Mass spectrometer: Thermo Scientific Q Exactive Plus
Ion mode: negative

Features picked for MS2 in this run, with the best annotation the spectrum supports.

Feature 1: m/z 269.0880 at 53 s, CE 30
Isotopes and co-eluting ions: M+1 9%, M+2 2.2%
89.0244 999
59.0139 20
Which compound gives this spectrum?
The ion is C9H17O9-. Estimated probability 0.99.
Peak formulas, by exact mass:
  89.0244 C3H5O3- loss of C6H12O6

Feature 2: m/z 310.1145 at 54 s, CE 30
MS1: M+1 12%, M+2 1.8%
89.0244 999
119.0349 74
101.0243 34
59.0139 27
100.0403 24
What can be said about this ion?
Tentative composition C11H20NO9-. Estimated probability 0.70.
Peak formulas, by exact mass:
  89.0244 C3H5O3-
  119.0349 C4H7O4- loss of C7H13NO5

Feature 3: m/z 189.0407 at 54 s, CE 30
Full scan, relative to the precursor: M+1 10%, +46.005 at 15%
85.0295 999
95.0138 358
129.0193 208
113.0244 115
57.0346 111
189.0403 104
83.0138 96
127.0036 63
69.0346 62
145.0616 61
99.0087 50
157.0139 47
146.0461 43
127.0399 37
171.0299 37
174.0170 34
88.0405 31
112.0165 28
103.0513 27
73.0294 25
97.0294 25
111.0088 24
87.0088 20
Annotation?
The ion is C7H9O6-. Estimated probability 1.00.
Peak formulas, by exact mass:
  57.0346 C3H5O- loss of C4H4O5
  69.0346 C4H5O- loss of C3H4O5
  83.0138 C4H3O2- loss of C3H6O4
  85.0295 C4H5O2- loss of C3H4O4
  95.0138 C5H3O2- loss of C2H6O4
  99.0087 C4H3O3- loss of C3H6O3
  113.0244 C5H5O3- loss of C2H4O3
  127.0036 C5H3O4- loss of C2H6O2
  129.0193 C5H5O4- loss of C2H4O2
  157.0139 C6H5O5- loss of CH4O
  189.0403 precursor
